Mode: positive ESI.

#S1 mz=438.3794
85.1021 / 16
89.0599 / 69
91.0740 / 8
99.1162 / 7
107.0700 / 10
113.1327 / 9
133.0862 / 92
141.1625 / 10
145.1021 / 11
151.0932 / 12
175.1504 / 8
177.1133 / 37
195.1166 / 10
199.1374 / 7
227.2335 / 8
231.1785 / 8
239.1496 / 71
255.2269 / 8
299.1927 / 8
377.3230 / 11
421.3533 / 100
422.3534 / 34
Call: Ion C23H52NO6+, likely [M+NH4]+ of C23H48O6; structure open. Likely class: Organooxygen compounds. tR 5.7 min.
Possible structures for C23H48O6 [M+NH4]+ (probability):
  0.30 2-[2-[2-[2-(2-tridecoxyethoxy)ethoxy]ethoxy]ethoxy]ethanol, CCCCCCCCCCCCCOCCOCCOCCOCCOCCO
  0.70 not listed
Fragment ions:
  85.1021 C6H13+
  99.1162 C7H15+
  107.0700 C4H11O3+
  113.1327 C8H17+
  145.1021 C11H13+
  239.1496 C10H23O6+ (loss of C13H29N)
  421.3533 C23H49O6+ (loss of NH3)

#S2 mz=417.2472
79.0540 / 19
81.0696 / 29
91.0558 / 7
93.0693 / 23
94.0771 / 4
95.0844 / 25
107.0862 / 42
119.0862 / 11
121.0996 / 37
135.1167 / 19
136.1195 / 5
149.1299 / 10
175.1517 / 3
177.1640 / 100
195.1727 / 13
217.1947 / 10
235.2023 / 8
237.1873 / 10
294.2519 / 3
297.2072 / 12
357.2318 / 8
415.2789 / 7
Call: Ion C21H37O8+, likely [M+H]+ of C21H36O8; structure open. tR 4.3 min.
Fragment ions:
  79.0540 C6H7+
  81.0696 C6H9+
  93.0693 C7H9+
  107.0862 C8H11+
  119.0862 C9H11+
  135.1167 C10H15+
  177.1640 C13H21+
  217.1947 C16H25+
  297.2072 C17H29O4+ (loss of C4H8O4)

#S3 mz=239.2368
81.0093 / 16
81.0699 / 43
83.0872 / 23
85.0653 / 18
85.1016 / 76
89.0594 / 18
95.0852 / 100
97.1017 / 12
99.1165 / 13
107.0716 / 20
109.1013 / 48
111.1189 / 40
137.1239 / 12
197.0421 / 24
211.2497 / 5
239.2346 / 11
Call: Ion formula C16H31O+; adduct and structure open. tR 6.7 min.
Fragment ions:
  81.0699 C6H9+ (loss of C10H22O)
  85.0653 C5H9O+ (loss of C11H22)
  85.1016 C6H13+ (loss of C10H18O)
  95.0852 C7H11+ (loss of C9H20O)
  97.1017 C7H13+ (loss of C9H18O)
  99.1165 C7H15+ (loss of C9H16O)
  109.1013 C8H13+ (loss of C8H18O)
  239.2346 C16H31O+ precursor

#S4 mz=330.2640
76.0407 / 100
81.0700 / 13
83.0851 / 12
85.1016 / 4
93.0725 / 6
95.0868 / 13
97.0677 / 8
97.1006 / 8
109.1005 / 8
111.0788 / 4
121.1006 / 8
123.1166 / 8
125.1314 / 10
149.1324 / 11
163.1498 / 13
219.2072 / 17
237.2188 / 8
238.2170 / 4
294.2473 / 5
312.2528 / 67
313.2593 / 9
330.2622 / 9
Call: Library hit: 3-hydroxyhexadecanoyl glycine; C18H35NO4; [M+H]+; CCCCCCCCCCCCCC(O)CC(=O)NCC(=O)O. Branching and double-bond position are not determined by this spectrum. Belongs to Carboxylic acids and derivatives. tR 4.7 min.
Fragment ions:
  81.0700 C6H9+
  83.0851 C6H11+
  85.1016 C6H13+
  97.1006 C7H13+
  109.1005 C8H13+
  121.1006 C9H13+
  123.1166 C9H15+
  149.1324 C11H17+ (loss of C7H19NO4)
  312.2528 C18H34NO3+ (loss of H2O)
  330.2622 C18H36NO4+ precursor

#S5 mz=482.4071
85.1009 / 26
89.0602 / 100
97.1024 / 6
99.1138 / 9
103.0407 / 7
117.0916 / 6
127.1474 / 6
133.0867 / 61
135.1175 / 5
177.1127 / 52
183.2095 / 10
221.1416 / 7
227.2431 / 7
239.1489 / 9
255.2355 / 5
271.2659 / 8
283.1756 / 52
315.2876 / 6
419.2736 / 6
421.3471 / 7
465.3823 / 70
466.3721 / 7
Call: Ion C25H56NO7+, likely [M+NH4]+ of C25H52O7; structure open. Likely class: Organooxygen compounds. tR 5.6 min.
Possible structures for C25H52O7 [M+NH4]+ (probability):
  0.30 CCCCCCCCCCCCCOCCOCCOCCOCCOCCOCCO
  0.09 CC(C)CCCCCCCCCCOCCOCCOCCOCCOCCOCCO
  0.61 not listed
Fragment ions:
  85.1009 C6H13+
  117.0916 C6H13O2+
  127.1474 C9H19+
  135.1175 C10H15+
  239.1489 C10H23O6+
  283.1756 C12H27O7+ (loss of C13H29N)

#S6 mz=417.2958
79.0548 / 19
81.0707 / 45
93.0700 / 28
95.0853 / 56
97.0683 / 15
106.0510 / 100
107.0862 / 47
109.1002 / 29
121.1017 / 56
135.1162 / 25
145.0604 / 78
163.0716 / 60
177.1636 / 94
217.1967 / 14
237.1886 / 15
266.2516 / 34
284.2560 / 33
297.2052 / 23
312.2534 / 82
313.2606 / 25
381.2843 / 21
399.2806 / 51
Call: Ion C21H41N2O6+, likely [M+H]+ of C21H40N2O6; structure open. Likely class: Carboxylic acids and derivatives. tR 4.3 min.
Possible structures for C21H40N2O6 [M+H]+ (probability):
  0.11 CCCCCCCCCCCCCC(O)CC(=O)NCC(=O)NC(CO)C(=O)O (in silico)
  0.05 CC(C)CCCCCCCCCCC(O)CC(=O)NCC(=O)NC(CO)C(=O)O (in silico)
  0.84 not listed
Fragment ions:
  79.0548 C6H7+
  81.0707 C6H9+
  93.0700 C7H9+
  95.0853 C7H11+
  106.0510 C3H8NO3+
  107.0862 C8H11+
  121.1017 C9H13+
  135.1162 C10H15+
  145.0604 C5H9N2O3+
  163.0716 C5H11N2O4+
  177.1636 C13H21+
  312.2534 C18H34NO3+ (loss of C3H7NO3)

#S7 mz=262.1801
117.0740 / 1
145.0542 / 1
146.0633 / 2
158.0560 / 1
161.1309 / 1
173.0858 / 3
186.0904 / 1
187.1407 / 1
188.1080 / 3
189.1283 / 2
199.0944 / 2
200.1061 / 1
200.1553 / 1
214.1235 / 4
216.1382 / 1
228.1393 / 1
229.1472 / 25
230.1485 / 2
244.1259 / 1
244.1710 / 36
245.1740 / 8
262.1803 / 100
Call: Ion C16H24NO2+, likely [M+H]+ of C16H23NO2; structure open. tR 4.3 min.
Fragment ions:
  188.1080 C12H14NO+ (loss of C4H10O)
  189.1283 C13H17O+ (loss of C3H7NO)
  214.1235 C14H16NO+ (loss of C2H8O)
  229.1472 C15H19NO+•
  244.1710 C16H22NO+ (loss of H2O)
  262.1803 C16H24NO2+ precursor

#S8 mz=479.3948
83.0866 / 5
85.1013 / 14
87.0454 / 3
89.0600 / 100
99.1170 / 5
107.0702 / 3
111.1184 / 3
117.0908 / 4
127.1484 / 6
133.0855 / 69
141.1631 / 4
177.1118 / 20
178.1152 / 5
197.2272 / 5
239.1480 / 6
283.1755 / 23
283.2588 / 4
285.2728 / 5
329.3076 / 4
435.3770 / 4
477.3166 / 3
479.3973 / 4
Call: Ion C26H55O7+, likely [M+H]+ of C26H54O7; structure open. Likely class: Organooxygen compounds. tR 6.0 min.
Possible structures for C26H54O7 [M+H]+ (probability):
  0.29 3,6,9,12,15,18-Hexaoxadotriacontan-1-ol, CCCCCCCCCCCCCCOCCOCCOCCOCCOCCOCCO
  0.05 CCCCCCCCCCCCC(C)OCCOCCOCCOCCOCCOCCO (in silico)
  0.66 not listed
Fragment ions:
  83.0866 C6H11+
  85.1013 C6H13+
  99.1170 C7H15+
  127.1484 C9H19+
  141.1631 C10H21+
  197.2272 C14H29+
  283.1755 C12H27O7+ (loss of C14H28)
  479.3973 C26H55O7+ precursor

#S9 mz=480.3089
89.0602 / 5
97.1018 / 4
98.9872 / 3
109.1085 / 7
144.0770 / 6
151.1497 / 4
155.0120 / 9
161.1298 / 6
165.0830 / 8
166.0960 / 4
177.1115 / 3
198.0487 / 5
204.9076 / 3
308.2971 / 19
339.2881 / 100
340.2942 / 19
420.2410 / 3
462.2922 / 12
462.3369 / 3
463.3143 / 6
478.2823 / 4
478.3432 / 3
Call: lysophosphatidylethanolamine; LPE 18:1; C23H46NO7P; [M+H]+. Double-bond position and branching are not determined. tR 4.8 min.
Fragment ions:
  89.0602 C4H9O2+
  97.1018 C7H13+

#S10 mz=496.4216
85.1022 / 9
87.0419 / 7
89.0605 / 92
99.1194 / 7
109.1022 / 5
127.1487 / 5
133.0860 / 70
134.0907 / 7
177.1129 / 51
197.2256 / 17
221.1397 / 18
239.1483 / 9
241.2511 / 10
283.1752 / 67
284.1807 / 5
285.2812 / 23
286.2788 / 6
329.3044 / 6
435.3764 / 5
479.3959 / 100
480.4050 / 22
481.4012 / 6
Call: Ion C26H58NO7+, likely [M+NH4]+ of C26H54O7; structure open. Likely class: Organooxygen compounds. tR 6.0 min.
Possible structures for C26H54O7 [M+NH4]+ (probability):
  0.51 3,6,9,12,15,18-Hexaoxadotriacontan-1-ol, CCCCCCCCCCCCCCOCCOCCOCCOCCOCCOCCO
  0.49 not listed
Fragment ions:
  85.1022 C6H13+
  109.1022 C8H13+
  127.1487 C9H19+
  283.1752 C12H27O7+
  479.3959 C26H55O7+ (loss of NH3)

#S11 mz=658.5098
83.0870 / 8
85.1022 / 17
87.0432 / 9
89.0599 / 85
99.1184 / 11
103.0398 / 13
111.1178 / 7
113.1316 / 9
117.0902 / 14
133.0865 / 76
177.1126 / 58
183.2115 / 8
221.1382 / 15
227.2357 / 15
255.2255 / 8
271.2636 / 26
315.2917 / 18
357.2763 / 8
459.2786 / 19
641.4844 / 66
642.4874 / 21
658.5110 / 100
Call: Ion formula C33H72NO11+; adduct and structure open. Likely class: Organooxygen compounds. tR 5.5 min.
Fragment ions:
  85.1022 C6H13+
  89.0599 C4H9O2+
  103.0398 C4H7O3+
  111.1178 C8H15+
  133.0865 C6H13O3+
  177.1126 C8H17O4+
  183.2115 C13H27+
  221.1382 C10H21O5+
  271.2636 C17H35O2+
  315.2917 C22H37N+•
  641.4844 C33H69O11+ (loss of NH3)
  658.5110 C33H72NO11+ precursor

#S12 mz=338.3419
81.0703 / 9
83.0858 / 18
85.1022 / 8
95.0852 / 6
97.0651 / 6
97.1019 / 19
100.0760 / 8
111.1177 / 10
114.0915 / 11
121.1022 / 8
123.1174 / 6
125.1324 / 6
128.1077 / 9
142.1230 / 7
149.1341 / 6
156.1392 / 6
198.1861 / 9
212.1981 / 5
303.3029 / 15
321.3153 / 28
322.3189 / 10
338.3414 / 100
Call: Ion C22H44NO+, likely [M+H]+ of C22H43NO; structure open. tR 7.6 min.
Fragment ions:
  81.0703 C6H9+
  83.0858 C6H11+
  85.1022 C6H13+
  95.0852 C7H11+
  97.0651 C6H9O+
  97.1019 C7H13+
  100.0760 C5H10NO+
  111.1177 C8H15+
  114.0915 C6H12NO+
  121.1022 C9H13+
  123.1174 C9H15+
  125.1324 C9H17+
  128.1077 C7H14NO+
  142.1230 C8H16NO+ (loss of C14H28)
  156.1392 C9H18NO+ (loss of C13H26)
  198.1861 C12H24NO+ (loss of C10H20)
  321.3153 C22H41O+ (loss of NH3)
  338.3414 C22H44NO+ precursor

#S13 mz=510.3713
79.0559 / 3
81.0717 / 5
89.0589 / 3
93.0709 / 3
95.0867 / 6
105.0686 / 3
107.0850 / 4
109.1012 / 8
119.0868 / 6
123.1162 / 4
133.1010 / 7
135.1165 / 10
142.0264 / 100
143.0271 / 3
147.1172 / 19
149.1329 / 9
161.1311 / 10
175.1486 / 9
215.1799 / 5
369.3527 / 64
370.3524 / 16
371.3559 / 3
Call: [M+H]+ of C29H52NO4P; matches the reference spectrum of CC(C)CCCC(C)C1CCC2C3CC=C4CC(OP(=O)(O)OCCN)CCC4(C)C3CCC12C. Regioisomers cannot be ruled out by MS2. tR 6.5 min.
Fragment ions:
  93.0709 C7H9+
  95.0867 C7H11+
  107.0850 C8H11+
  109.1012 C8H13+
  123.1162 C9H15+
  133.1010 C10H13+
  135.1165 C10H15+
  142.0264 C2H9NO4P+
  147.1172 C11H15+
  149.1329 C11H17+
  175.1486 C13H19+
  215.1799 C16H23+
  369.3527 C27H45+ (loss of C2H8NO4P)

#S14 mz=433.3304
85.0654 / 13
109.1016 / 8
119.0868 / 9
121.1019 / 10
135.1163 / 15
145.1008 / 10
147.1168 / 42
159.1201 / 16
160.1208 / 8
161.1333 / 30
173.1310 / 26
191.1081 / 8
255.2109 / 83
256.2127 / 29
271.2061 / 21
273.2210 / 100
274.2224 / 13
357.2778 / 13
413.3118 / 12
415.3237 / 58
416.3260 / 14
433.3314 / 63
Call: Ion C27H45O4+, likely [M+H]+ of C27H44O4; structure open. tR 5.0 min.
Fragment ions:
  85.0654 C5H9O+
  109.1016 C8H13+
  121.1019 C9H13+
  135.1163 C10H15+
  145.1008 C11H13+
  147.1168 C11H15+
  161.1333 C12H17+
  255.2109 C19H27+ (loss of C8H18O4)
  271.2061 C19H27O+ (loss of C8H18O3)
  273.2210 C19H29O+ (loss of C8H16O3)
  433.3314 C27H45O4+ precursor

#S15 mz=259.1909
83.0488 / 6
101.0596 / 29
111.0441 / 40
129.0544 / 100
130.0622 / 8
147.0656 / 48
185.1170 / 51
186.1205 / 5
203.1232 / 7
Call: Level 2: dibutyladipate | C14H26O4 | [M+H]+ | CCCCOC(=O)CCCCC(=O)OCCCC. Compound class: Lipids and lipid-like molecules / Fatty Acyls. tR 4.8 min.
Fragment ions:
  83.0488 C5H7O+ (loss of C9H20O3)
  101.0596 C5H9O2+ (loss of C9H18O2)
  111.0441 C6H7O2+ (loss of C8H20O2)
  129.0544 C6H9O3+ (loss of C8H18O)
  147.0656 C6H11O4+ (loss of C8H16)
  185.1170 C10H17O3+ (loss of C4H10O)

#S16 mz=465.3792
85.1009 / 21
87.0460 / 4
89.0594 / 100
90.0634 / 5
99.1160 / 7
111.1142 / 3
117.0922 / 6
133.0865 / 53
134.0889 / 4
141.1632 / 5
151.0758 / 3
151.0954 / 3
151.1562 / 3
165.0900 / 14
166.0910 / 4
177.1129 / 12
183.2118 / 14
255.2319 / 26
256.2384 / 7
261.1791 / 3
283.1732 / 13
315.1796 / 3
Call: Ion C25H53O7+, likely [M+H]+ of C25H52O7; structure open. Likely class: Organooxygen compounds. tR 5.7 min.
Possible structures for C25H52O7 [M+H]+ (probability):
  0.30 CCCCCCCCCCCCCOCCOCCOCCOCCOCCOCCO
  0.05 CC(C)CCCCCCCCCCOCCOCCOCCOCCOCCOCCO
  0.65 not listed
Fragment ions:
  85.1009 C6H13+
  117.0922 C6H13O2+
  141.1632 C10H21+
  183.2118 C13H27+
  255.2319 C16H31O2+

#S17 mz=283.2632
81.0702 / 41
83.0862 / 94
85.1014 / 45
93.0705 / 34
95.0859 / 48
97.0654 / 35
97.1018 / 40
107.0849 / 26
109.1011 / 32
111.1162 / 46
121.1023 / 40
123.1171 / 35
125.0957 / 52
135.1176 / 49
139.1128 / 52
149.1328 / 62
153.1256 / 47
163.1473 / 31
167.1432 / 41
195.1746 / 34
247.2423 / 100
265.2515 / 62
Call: Ion formula C18H35O2+; adduct and structure open. tR 5.2 min.
Fragment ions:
  81.0702 C6H9+
  83.0862 C6H11+
  85.1014 C6H13+ (loss of C12H22O2)
  93.0705 C7H9+ (loss of C11H26O2)
  95.0859 C7H11+ (loss of C11H24O2)
  97.0654 C6H9O+ (loss of C12H26O)
  97.1018 C7H13+ (loss of C11H22O2)
  107.0849 C8H11+ (loss of C10H24O2)
  109.1011 C8H13+ (loss of C10H22O2)
  111.1162 C8H15+ (loss of C10H20O2)
  121.1023 C9H13+ (loss of C9H22O2)
  123.1171 C9H15+ (loss of C9H20O2)
  125.0957 C8H13O+ (loss of C10H22O)
  135.1176 C10H15+ (loss of C8H20O2)
  139.1128 C9H15O+ (loss of C9H20O)
  149.1328 C11H17+ (loss of C7H18O2)
  167.1432 C11H19O+ (loss of C7H16O)
  195.1746 C13H23O+ (loss of C5H12O)
  247.2423 C18H31+ (loss of 2 H2O)

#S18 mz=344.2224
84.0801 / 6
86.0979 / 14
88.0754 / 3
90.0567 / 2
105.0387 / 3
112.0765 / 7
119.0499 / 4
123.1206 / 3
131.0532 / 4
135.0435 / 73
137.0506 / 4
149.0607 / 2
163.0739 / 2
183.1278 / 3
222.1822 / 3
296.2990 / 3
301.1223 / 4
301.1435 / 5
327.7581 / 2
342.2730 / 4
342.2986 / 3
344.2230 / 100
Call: Ion formula C21H30NO3+; adduct and structure open. Likely class: Benzodioxoles. tR 5.0 min.
Fragment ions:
  84.0801 C5H10N+
  112.0765 C6H10NO+
  119.0499 C8H7O+
  135.0435 C8H7O2+
  344.2230 C21H30NO3+ precursor

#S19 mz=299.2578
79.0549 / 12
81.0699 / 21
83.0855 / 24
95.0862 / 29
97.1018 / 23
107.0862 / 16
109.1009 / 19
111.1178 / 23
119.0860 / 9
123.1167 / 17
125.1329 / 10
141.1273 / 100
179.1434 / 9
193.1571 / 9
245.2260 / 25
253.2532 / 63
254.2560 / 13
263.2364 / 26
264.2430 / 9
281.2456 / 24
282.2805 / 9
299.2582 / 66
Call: Ion formula C18H35O3+; adduct and structure open. tR 5.4 min.
Fragment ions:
  79.0549 C6H7+
  81.0699 C6H9+
  83.0855 C6H11+
  95.0862 C7H11+
  97.1018 C7H13+
  107.0862 C8H11+ (loss of C10H24O3)
  109.1009 C8H13+ (loss of C10H22O3)
  111.1178 C8H15+ (loss of C10H20O3)
  119.0860 C9H11+ (loss of C9H24O3)
  123.1167 C9H15+ (loss of C9H20O3)
  125.1329 C9H17+ (loss of C9H18O3)
  141.1273 C9H17O+ (loss of C9H18O2)
  245.2260 C18H29+ (loss of 3 H2O)
  253.2532 C17H33O+ (loss of CH2O2)
  299.2582 C18H35O3+ precursor

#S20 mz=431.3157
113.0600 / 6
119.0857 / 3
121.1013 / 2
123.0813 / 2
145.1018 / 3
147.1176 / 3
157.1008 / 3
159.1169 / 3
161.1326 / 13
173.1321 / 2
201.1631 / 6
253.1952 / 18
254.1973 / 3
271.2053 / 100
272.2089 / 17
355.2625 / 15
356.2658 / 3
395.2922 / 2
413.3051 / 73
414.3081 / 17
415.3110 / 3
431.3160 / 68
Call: Ion C27H43O4+, likely [M+H]+ of C27H42O4; structure open. Likely class: Steroids and steroid derivatives. tR 5.1 min.
Fragment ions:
  113.0600 C6H9O2+
  161.1326 C12H17+
  253.1952 C19H25+ (loss of C8H18O4)
  271.2053 C19H27O+ (loss of C8H16O3)
  413.3051 C27H41O3+ (loss of H2O)
  431.3160 C27H43O4+ precursor

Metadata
Sample origin: Homo sapiens
Instrument: maXis
Study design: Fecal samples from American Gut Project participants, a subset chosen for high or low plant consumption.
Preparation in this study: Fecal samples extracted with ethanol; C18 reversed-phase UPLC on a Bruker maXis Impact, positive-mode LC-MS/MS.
Extract: ethanol
Method: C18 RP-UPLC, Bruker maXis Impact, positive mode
Material: feces
Dataset: AGP high/low plant consumption subset
Tags: fecal, human
MassIVE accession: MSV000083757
